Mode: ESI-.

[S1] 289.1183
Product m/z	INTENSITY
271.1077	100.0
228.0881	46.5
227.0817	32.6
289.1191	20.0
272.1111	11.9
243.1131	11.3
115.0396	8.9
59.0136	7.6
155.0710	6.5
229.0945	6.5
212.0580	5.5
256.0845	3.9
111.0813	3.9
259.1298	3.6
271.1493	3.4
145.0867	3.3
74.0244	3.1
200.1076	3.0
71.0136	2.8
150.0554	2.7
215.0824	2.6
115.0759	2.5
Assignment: Composition C15H17N2O4-; not identified further. Estimated probability 0.95. RT = 2.5 min CE 30.
Assigned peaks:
- 289.1191 = C15H17N2O4- (precursor)
- 271.1077 = C15H15N2O3- (loss of H2O)
- 243.1131 = C14H15N2O2- (loss of CH2O2)
- 227.0817 = C13H11N2O2- (loss of C2H6O2)
- 155.0710 = C8H11O3-
- 115.0396 = C5H7O3-
- 59.0136 = C2H3O2-

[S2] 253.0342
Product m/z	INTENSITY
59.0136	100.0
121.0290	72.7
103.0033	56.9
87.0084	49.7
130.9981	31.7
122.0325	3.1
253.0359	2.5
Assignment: Composition C11H9O7-; not identified further. Likely class: Benzene and substituted derivatives. Estimated probability 1.00. RT = 2.5 min CE 30.
Assigned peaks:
- 253.0359 = C11H9O7- (precursor)
- 130.9981 = C4H3O5-
- 121.0290 = C7H5O2-
- 103.0033 = C3H3O4-
- 87.0084 = C3H3O3-
- 59.0136 = C2H3O2-

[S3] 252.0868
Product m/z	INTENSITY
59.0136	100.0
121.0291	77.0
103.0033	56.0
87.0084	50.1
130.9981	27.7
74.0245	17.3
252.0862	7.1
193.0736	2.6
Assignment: No annotation. RT = 2.4 min CE 30.

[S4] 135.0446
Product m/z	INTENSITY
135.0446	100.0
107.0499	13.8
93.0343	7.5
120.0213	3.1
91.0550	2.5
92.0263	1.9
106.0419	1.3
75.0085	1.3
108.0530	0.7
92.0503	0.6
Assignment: Composition C8H7O2-; not identified further. Possibly formed in the source. Estimated probability 1.00. RT = 2.5 min CE 30.
Assigned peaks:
- 135.0446 = C8H7O2- (precursor)
- 120.0213 = C7H4O2-•
- 107.0499 = C7H7O- (loss of CO)
- 93.0343 = C6H5O- (loss of C2H2O)
- 92.0263 = C6H4O-•
- 91.0550 = C7H7- (loss of CO2)

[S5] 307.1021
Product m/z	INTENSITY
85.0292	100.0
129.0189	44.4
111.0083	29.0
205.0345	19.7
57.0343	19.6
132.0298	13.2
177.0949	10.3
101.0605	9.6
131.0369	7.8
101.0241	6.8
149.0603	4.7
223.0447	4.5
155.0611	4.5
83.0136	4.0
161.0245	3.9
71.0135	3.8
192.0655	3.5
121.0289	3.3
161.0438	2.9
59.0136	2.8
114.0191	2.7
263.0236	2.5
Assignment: Likely formula C12H20O9 ([M-H]-, ion C12H19O9-). Estimated probability 0.96. RT = 2.5 min CE 30.
Assigned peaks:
- 223.0447 = C7H11O8- (loss of C5H8O)
- 205.0345 = C7H9O7-
- 149.0603 = C9H9O2-
- 129.0189 = C5H5O4-
- 111.0083 = C5H3O3-
- 101.0605 = C5H9O2-
- 101.0241 = C4H5O3-
- 85.0292 = C4H5O2-
- 57.0343 = C3H5O-

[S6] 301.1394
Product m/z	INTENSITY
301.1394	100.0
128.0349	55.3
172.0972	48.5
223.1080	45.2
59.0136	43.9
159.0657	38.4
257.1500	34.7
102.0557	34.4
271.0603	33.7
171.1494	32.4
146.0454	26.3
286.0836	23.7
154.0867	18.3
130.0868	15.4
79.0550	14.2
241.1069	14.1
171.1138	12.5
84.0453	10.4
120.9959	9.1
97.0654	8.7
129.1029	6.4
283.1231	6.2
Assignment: Likely formula C13H22N2O6 ([M-H]-, ion C13H21N2O6-). Estimated probability 1.00. RT = 2.5 min CE 30.
Assigned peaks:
- 301.1394 = C13H21N2O6- (precursor)
- 257.1500 = C12H21N2O4- (loss of CO2)
- 241.1069 = C12H17O5- (loss of CH4N2O)
- 223.1080 = C11H15N2O3- (loss of C2H6O3)
- 172.0972 = C8H14NO3-
- 171.1494 = C9H19N2O-
- 171.1138 = C8H15N2O2-
- 159.0657 = C7H11O4-
- 154.0867 = C8H12NO2-
- 146.0454 = C5H8NO4-
- 130.0868 = C6H12NO2-
- 129.1029 = C6H13N2O-
- 128.0349 = C5H6NO3-
- 102.0557 = C4H8NO2-
- 97.0654 = C6H9O-
- 84.0453 = C4H6NO-
- 79.0550 = C6H7-
- 59.0136 = C2H3O2-

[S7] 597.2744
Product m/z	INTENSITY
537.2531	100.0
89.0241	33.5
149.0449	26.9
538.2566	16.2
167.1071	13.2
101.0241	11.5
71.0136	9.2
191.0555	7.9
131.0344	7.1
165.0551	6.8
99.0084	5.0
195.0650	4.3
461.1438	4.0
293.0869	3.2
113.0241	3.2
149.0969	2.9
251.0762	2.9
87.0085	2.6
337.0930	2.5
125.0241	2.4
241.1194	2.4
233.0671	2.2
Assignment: Likely formula C24H42O13 ([M+CH3COO]-, ion C26H45O15-). Estimated probability 0.96. RT = 2.5 min CE 30.
Assigned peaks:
- 537.2531 = C24H41O13- (loss of C2H4O2)
- 195.0650 = C10H11O4-
- 191.0555 = C7H11O6-
- 167.1071 = C10H15O2-
- 165.0551 = C9H9O3-
- 149.0449 = C5H9O5-
- 131.0344 = C5H7O4-
- 101.0241 = C4H5O3-
- 99.0084 = C4H3O3-
- 89.0241 = C3H5O3-
- 71.0136 = C3H3O2-

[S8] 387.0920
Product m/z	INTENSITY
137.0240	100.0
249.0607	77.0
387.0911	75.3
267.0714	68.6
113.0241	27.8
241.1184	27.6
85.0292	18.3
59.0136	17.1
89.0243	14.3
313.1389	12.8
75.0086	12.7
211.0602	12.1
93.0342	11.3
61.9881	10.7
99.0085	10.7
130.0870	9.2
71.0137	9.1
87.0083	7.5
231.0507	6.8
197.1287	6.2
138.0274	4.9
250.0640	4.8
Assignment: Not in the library, but it fragments like 6-(3-benzoyloxy-2-hydroxypropoxy)-3,4,5-trihydroxyoxane-2-carboxylic acid (O=C(OCC(O)COC1OC(C(=O)O)C(O)C(O)C1O)c1ccccc1) offset by +15.9949 = +O. That gives C16H20O11 ([M-H]-). The scaffold is a hypothesis. RT = 2.4 min CE 30.
Assigned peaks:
- 387.0911 = C16H19O11- (precursor)
- 249.0607 = C9H13O8-
- 231.0507 = C9H11O7-
- 137.0240 = C7H5O3-
- 113.0241 = C5H5O3-
- 99.0085 = C4H3O3-
- 93.0342 = C6H5O-
- 89.0243 = C3H5O3-
- 87.0083 = C3H3O3-
- 85.0292 = C4H5O2-
- 75.0086 = C2H3O3-
- 71.0137 = C3H3O2-
- 59.0136 = C2H3O2-

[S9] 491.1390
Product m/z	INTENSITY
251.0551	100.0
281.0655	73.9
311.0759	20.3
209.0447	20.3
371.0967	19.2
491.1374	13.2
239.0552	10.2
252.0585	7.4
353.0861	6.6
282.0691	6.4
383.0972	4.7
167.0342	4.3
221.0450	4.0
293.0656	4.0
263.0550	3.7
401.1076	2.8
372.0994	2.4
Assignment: Likely formula C20H28O14 ([M-H]-, ion C20H27O14-). Estimated probability 0.99. RT = 2.5 min CE 30.
Ranked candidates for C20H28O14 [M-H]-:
- CC(=O)c1c(O)c(C2OC(CO)C(O)C(O)C2O)c(O)c(C2OC(CO)C(O)C(O)C2O)c1O (0.49)
- none of these (0.51)
Assigned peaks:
- 491.1374 = C20H27O14- (precursor)
- 383.0972 = C17H19O10-
- 371.0967 = C16H19O10-
- 353.0861 = C16H17O9-
- 311.0759 = C14H15O8-
- 281.0655 = C13H13O7-
- 251.0551 = C12H11O6-
- 239.0552 = C11H11O6-
- 209.0447 = C10H9O5-
- 167.0342 = C8H7O4-

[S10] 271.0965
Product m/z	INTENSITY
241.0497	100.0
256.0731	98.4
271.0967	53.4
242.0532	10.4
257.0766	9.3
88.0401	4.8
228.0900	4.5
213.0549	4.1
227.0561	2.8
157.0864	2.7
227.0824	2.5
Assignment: Composition C16H15O4-; not identified further. Estimated probability 1.00. RT = 2.4 min CE 30.
Assigned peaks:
- 271.0967 = C16H15O4- (precursor)
- 256.0731 = C15H12O4-•
- 241.0497 = C14H9O4- (loss of C2H6)
- 213.0549 = C13H9O3- (loss of C3H6O)

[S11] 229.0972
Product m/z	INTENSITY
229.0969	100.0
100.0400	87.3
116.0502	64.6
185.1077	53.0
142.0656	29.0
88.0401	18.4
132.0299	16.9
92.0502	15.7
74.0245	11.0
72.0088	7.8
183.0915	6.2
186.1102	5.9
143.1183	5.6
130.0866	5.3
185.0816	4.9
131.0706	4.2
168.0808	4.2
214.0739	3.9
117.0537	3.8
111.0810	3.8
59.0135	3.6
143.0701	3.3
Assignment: Level 3: C13H14N2O2 | [M-H]- | Tetrahydroharman-3-carboxylic acid or isomer | [nH]1c2c(c3ccccc13)CC(C(=O)O)NC2C. Belongs to Alkaloids and derivatives > Harmala alkaloids. RT = 2.5 min CE 30.
Assigned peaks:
- 229.0969 = C13H13N2O2- (precursor)
- 185.1077 = C12H13N2- (loss of CO2)
- 183.0915 = C12H11N2- (loss of CH2O2)
- 168.0808 = C12H10N- (loss of CH3NO2)
- 142.0656 = C10H8N- (loss of C3H5NO2)
- 116.0502 = C8H6N-
- 100.0400 = C4H6NO2-
- 92.0502 = C6H6N-
- 74.0245 = C2H4NO2-
- 72.0088 = C2H2NO2-

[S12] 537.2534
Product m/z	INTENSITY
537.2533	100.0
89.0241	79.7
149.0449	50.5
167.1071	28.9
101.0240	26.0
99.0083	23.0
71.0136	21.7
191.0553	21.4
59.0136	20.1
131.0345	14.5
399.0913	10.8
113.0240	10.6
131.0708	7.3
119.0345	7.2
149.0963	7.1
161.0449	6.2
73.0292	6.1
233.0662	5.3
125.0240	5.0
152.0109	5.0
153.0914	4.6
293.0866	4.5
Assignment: Likely formula C24H42O13 ([M-H]-, ion C24H41O13-). Estimated probability 0.90. RT = 2.6 min CE 30.
Assigned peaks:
- 537.2533 = C24H41O13- (precursor)
- 293.0866 = C11H17O9-
- 233.0662 = C9H13O7-
- 191.0553 = C7H11O6-
- 167.1071 = C10H15O2-
- 161.0449 = C6H9O5-
- 153.0914 = C9H13O2-
- 149.0963 = C10H13O-
- 149.0449 = C5H9O5-
- 131.0708 = C6H11O3-
- 131.0345 = C5H7O4-
- 125.0240 = C6H5O3-
- 119.0345 = C4H7O4-
- 113.0240 = C5H5O3-
- 101.0240 = C4H5O3-
- 99.0083 = C4H3O3-
- 89.0241 = C3H5O3-
- 73.0292 = C3H5O2-
- 71.0136 = C3H3O2-
- 59.0136 = C2H3O2-

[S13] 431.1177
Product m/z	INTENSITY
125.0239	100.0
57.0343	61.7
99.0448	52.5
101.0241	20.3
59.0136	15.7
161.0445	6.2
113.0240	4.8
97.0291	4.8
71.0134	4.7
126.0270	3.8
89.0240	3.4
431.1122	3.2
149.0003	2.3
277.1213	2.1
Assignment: Putatively Licoagroside B (C18H24O12, [M-H]-): Cc1occc(=O)c1OC1OC(COC(=O)CC(C)(O)CC(=O)O)C(O)C(O)C1O Isomers are not excluded. (Lipids and lipid-like molecules > Saccharolipids). RT = 2.5 min CE 30.
Assigned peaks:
- 161.0445 = C6H9O5-
- 125.0239 = C6H5O3-
- 113.0240 = C5H5O3-
- 101.0241 = C4H5O3-
- 99.0448 = C5H7O2-
- 97.0291 = C5H5O2-
- 71.0134 = C3H3O2-
- 59.0136 = C2H3O2-
- 57.0343 = C3H5O-

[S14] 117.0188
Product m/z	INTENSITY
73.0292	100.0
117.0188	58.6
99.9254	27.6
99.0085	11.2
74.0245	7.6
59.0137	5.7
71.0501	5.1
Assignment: Composition C4H5O4-; not identified further. Estimated probability 1.00. RT = 2.4 min CE 30.
Assigned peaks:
- 117.0188 = C4H5O4- (precursor)
- 99.0085 = C4H3O3- (loss of H2O)
- 73.0292 = C3H5O2- (loss of CO2)
- 59.0137 = C2H3O2- (loss of C2H2O2)

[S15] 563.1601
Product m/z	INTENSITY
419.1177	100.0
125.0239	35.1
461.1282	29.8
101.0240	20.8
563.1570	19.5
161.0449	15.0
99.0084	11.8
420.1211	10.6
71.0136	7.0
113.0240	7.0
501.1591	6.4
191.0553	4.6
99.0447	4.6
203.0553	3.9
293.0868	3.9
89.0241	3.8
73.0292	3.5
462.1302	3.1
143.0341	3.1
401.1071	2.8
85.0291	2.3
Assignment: Composition C23H31O16-; not identified further. Estimated probability 0.98. RT = 2.5 min CE 30.
Assigned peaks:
- 563.1570 = C23H31O16- (precursor)
- 501.1591 = C22H29O13- (loss of CH2O3)
- 461.1282 = C19H25O13-
- 419.1177 = C17H23O12-
- 191.0553 = C7H11O6-
- 161.0449 = C6H9O5-
- 125.0239 = C6H5O3-
- 113.0240 = C5H5O3-
- 101.0240 = C4H5O3-
- 99.0447 = C5H7O2-
- 99.0084 = C4H3O3-
- 71.0136 = C3H3O2-

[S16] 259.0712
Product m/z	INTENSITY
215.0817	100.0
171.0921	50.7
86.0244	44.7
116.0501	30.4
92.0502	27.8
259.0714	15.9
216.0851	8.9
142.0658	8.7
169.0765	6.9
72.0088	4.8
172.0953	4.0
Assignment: Composition C13H11N2O4-; not identified further. Estimated probability 1.00. RT = 2.5 min CE 30.
Assigned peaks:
- 259.0714 = C13H11N2O4- (precursor)
- 215.0817 = C12H11N2O2- (loss of CO2)
- 171.0921 = C11H11N2- (loss of C2O4)
- 169.0765 = C11H9N2- (loss of C2H2O4)
- 142.0658 = C10H8N-
- 116.0501 = C8H6N-
- 92.0502 = C6H6N-
- 86.0244 = C3H4NO2-
- 72.0088 = C2H2NO2-

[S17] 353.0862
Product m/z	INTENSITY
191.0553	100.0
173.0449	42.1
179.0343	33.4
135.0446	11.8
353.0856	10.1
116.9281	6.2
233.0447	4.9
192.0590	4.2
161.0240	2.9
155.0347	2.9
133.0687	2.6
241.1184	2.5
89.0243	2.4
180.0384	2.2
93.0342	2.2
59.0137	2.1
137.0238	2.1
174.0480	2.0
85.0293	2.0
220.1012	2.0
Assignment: C16H18O9, seen as [M-H]-. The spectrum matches Cryptochlorogenic acid, O=C(C=Cc1ccc(O)c(O)c1)OC1C(O)CC(O)(C(=O)O)CC1O (MSI level 2). RT = 2.5 min CE 30.
Assigned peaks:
- 353.0856 = C16H17O9- (precursor)
- 191.0553 = C7H11O6- quinate
- 179.0343 = C9H7O4- caffeate
- 173.0449 = C7H9O5- (piece *C1C(O)CC(O)(C(=O)O)CC1O)
- 155.0347 = C7H7O4-
- 137.0238 = C7H5O3-
- 135.0446 = C8H7O2- (piece *C=Cc1ccc(O)c(O)c1)
- 93.0342 = C6H5O-

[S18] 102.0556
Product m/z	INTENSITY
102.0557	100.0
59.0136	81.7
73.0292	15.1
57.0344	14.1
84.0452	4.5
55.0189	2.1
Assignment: Composition C4H8NO2-; not identified further. Estimated probability 1.00. RT = 2.4 min CE 30.
Assigned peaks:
- 102.0557 = C4H8NO2- (precursor)
- 84.0452 = C4H6NO- (loss of H2O)
- 73.0292 = C3H5O2- (loss of CH3N)
- 59.0136 = C2H3O2- (loss of C2H5N)
- 57.0344 = C3H5O- (loss of CH3NO)

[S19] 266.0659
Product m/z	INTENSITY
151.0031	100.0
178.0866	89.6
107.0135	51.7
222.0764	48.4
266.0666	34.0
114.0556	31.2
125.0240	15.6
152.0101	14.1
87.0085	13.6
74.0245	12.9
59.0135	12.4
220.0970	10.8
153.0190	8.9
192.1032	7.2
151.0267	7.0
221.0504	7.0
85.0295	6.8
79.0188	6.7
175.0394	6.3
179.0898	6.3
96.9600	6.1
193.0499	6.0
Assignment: Composition C12H12NO6-; not identified further. Likely class: Carboxylic acids and derivatives. Estimated probability 0.98. RT = 2.4 min CE 30.
Assigned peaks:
- 266.0666 = C12H12NO6- (precursor)
- 222.0764 = C11H12NO4- (loss of CO2)
- 193.0499 = C10H9O4- (loss of C2H3NO2)
- 178.0866 = C10H12NO2- (loss of C2O4)
- 175.0394 = C10H7O3- (loss of C2H5NO3)
- 153.0190 = C7H5O4-
- 152.0101 = C7H4O4-•
- 125.0240 = C6H5O3-
- 114.0556 = C5H8NO2-
- 87.0085 = C3H3O3-
- 85.0295 = C4H5O2-
- 79.0188 = C5H3O-
- 74.0245 = C2H4NO2-
- 59.0135 = C2H3O2-

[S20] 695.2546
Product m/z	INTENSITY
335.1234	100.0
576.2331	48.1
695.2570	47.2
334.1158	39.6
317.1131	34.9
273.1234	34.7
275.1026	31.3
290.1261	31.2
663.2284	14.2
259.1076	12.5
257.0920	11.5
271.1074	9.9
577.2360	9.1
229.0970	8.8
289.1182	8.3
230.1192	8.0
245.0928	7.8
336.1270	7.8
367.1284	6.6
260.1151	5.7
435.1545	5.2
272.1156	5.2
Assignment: Unassigned. RT = 2.4 min CE 30.

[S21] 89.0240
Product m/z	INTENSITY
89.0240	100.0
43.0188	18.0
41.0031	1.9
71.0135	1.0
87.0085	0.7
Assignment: Composition C3H5O3-; not identified further. Estimated probability 1.00. RT = 2.4 min CE 30.
Assigned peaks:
- 89.0240 = C3H5O3- (precursor)
- 71.0135 = C3H3O2- (loss of H2O)
- 43.0188 = C2H3O- (loss of CH2O2)
- 41.0031 = C2HO- (loss of CH4O2)

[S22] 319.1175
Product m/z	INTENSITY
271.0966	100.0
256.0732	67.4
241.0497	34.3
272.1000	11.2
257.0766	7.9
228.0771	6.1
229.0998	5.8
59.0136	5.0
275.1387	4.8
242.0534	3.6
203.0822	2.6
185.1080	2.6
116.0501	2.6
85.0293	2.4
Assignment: Likely formula C17H20O6 ([M-H]-, ion C17H19O6-). Estimated probability 0.91. RT = 2.4 min CE 30.
Ranked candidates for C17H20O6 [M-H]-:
- 1,2-bis(3-methoxy-4-oxidanyl-phenyl)propane-1,3-diol, COc1cc(C(O)C(CO)c2ccc(O)c(OC)c2)ccc1O (0.46)
- 2,2-bis(4-hydroxy-3-methoxyphenyl)propane-1,3-diol, COc1cc(C(CO)(CO)c2ccc(O)c(OC)c2)ccc1O (0.05)
- guaiacylglycerol-beta-guaiacyl ether, COc1cc(C(O)C(CO)Oc2ccccc2OC)ccc1O (0.04)
- COc1cc(C(CO)C(O)c2ccc(O)c(CO)c2)ccc1O (0.04)
- none of these (0.41)
Assigned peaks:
- 271.0966 = C16H15O4- (loss of CH4O2)
- 256.0732 = C15H12O4-•
- 241.0497 = C14H9O4- (loss of C3H10O2)
- 59.0136 = C2H3O2-

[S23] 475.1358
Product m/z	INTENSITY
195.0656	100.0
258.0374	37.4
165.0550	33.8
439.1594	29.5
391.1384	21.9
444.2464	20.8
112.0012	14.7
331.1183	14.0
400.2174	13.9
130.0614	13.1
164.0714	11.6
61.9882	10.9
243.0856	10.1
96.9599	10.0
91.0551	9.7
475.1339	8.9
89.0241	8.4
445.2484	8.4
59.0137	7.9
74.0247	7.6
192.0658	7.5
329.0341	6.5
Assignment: Composition C21H28ClO10-; not identified further. This ion alone may not settle the call. Estimated probability 0.90. RT = 2.4 min CE 30.
Assigned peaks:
- 475.1339 = C21H28ClO10- (precursor)
- 439.1594 = C21H27O10- (loss of HCl)
- 391.1384 = C20H23O8- (loss of CH5ClO2)
- 331.1183 = C18H19O6-
- 258.0374 = C10H10O8-•
- 243.0856 = C11H15O6-
- 195.0656 = C10H11O4-
- 165.0550 = C9H9O3-
- 91.0551 = C7H7-
- 89.0241 = C3H5O3-
- 59.0137 = C2H3O2-

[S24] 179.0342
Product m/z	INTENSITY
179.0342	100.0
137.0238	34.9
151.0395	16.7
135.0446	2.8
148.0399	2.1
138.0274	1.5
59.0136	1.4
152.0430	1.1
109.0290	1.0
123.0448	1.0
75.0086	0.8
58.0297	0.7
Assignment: Composition C9H7O4-; not identified further. Possibly formed in the source. Estimated probability 1.00. RT = 2.4 min CE 30.
Assigned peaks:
- 179.0342 = C9H7O4- (precursor)
- 151.0395 = C8H7O3- (loss of CO)
- 137.0238 = C7H5O3- (loss of C2H2O)
- 135.0446 = C8H7O2- (loss of CO2)
- 59.0136 = C2H3O2-

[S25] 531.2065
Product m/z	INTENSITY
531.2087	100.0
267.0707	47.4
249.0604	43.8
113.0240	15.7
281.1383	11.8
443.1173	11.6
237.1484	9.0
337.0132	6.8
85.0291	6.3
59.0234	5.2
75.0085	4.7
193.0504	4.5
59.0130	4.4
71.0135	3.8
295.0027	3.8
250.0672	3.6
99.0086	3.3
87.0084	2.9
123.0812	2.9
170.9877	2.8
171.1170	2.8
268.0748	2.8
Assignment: Composition C24H35O13-; not identified further. Estimated probability 0.98. RT = 2.5 min CE 30.
Assigned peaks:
- 531.2087 = C24H35O13- (precursor)
- 443.1173 = C19H23O12- (loss of C5H12O)
- 281.1383 = C15H21O5-
- 267.0707 = C9H15O9-
- 249.0604 = C9H13O8-
- 237.1484 = C14H21O3-
- 193.0504 = C10H9O4-
- 171.1170 = C13H15-
- 123.0812 = C8H11O-
- 113.0240 = C5H5O3-
- 99.0086 = C4H3O3-
- 87.0084 = C3H3O3-
- 85.0291 = C4H5O2-
- 75.0085 = C2H3O3-
- 71.0135 = C3H3O2-
- 59.0130 = C2H3O2-

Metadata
Organism or sample type: Medicago sativa (alfalfa silage)
Mass spectrometer: Thermo Orbitrap Exploris 120
Preparation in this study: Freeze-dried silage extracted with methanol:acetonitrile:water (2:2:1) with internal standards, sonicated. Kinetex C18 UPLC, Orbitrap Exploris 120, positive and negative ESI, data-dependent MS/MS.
Run details: material: alfalfa silage; treatment: Lactiplantibacillus plantarum BX62 inoculation; method: negative mode; chromatography: Reversed phase; Phenomenex Kinetex HILIC (50 x 2.1 mm, 2.6 μm); factor: BX62 inoculation
Study: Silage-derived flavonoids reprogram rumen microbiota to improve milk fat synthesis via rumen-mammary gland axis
